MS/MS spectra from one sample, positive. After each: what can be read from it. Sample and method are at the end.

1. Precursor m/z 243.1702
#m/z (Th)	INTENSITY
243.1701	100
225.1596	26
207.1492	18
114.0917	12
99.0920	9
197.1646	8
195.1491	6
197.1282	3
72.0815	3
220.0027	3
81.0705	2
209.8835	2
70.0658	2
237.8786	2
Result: Ion C12H23N2O3+, likely [M+H]+ of C12H22N2O3; structure open. (p = 0.81). Observed at 109 s.

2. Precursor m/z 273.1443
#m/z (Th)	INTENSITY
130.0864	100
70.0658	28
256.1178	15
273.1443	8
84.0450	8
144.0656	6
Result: Ion C12H21N2O5+, likely [M+H]+ of C12H20N2O5; structure open. (p = 0.99). Observed at 110 s.
Structure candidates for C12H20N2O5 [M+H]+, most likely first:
  COC(=O)C(N)CCC(=O)N1CCCC1C(=O)OC (in silico), p=0.17
  other, p=0.83

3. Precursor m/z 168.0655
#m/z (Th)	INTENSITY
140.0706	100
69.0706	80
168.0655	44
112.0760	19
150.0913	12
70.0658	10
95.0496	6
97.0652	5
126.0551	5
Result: The ion is C8H10NO3+. (p = 0.99). Observed at 112 s.

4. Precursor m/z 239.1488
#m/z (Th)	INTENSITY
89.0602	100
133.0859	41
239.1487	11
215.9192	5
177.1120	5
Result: Peaks explained: 177.1120 C8H17O4+, 133.0859 C6H13O3+, 89.0602 C4H9O2+. The ion is C10H23O6+. Class: Organooxygen compounds. (p = 1.00). Observed at 115 s.

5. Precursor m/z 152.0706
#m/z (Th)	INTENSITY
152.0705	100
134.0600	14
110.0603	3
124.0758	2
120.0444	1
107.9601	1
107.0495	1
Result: Ion C8H10NO2+, likely [M+H]+ of C8H9NO2; structure open. (p = 0.73). Observed at 118 s.

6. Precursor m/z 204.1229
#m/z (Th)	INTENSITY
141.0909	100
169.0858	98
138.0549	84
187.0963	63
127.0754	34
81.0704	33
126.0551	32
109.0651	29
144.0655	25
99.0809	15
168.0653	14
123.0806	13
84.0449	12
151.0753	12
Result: Assigned ions: 187.0963 C9H15O4+, 169.0858 C9H13O3+, 141.0909 C8H13O2+. The ion is C9H18NO4+. (p = 1.00). Observed at 120 s.

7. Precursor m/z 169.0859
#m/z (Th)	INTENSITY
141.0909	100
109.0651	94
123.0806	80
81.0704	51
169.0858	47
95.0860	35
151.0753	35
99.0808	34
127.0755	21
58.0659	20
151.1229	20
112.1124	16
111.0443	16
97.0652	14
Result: The ion is C9H13O3+. (p = 1.00) May be an in-source fragment of scan 6. Observed at 121 s.

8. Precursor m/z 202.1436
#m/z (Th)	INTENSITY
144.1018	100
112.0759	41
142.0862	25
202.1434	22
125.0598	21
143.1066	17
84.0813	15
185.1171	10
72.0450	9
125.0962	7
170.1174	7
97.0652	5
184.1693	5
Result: Peaks explained: 144.1018 C7H14NO2+, 112.0759 C6H10NO+. Ion C10H20NO3+, likely [M+H]+ of C10H19NO3; structure open. (p = 0.83). Observed at 123 s.

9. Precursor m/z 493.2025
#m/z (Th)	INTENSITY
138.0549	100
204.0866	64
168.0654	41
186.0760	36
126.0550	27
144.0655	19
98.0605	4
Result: Ion C20H33N2O12+, likely [M+H]+ of C20H32N2O12; structure open. Class: Organooxygen compounds. (p = 0.93). Observed at 125 s.

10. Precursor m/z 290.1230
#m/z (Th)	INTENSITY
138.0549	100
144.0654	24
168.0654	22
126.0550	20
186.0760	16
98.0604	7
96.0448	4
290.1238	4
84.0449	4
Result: The ion is C12H20NO7+. Class: Organooxygen compounds. (p = 1.00). Observed at 127 s.

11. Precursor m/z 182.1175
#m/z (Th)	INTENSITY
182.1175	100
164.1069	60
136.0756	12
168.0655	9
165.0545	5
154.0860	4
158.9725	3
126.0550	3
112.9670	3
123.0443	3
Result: Ion C10H16NO2+, likely [M+H]+ of C10H15NO2; structure open. (p = 0.91). Observed at 129 s.

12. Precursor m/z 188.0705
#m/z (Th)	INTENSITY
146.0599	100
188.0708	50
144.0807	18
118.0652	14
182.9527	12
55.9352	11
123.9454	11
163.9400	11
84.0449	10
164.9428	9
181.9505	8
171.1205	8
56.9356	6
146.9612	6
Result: Fragment formulas: 146.0599 C9H8NO+, 144.0807 C10H10N+, 118.0652 C8H8N+, 84.0449 C4H6NO+. The ion is C11H10NO2+. Possibly formed in the source. (p = 0.99). Observed at 129 s.

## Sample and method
Source given for the study: environmental samples
Preparation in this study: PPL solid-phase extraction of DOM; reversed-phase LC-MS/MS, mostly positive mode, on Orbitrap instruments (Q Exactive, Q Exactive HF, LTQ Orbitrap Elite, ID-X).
Material: algae extract
Method: laboratory 9
Extract: PPL solid-phase extraction
Study: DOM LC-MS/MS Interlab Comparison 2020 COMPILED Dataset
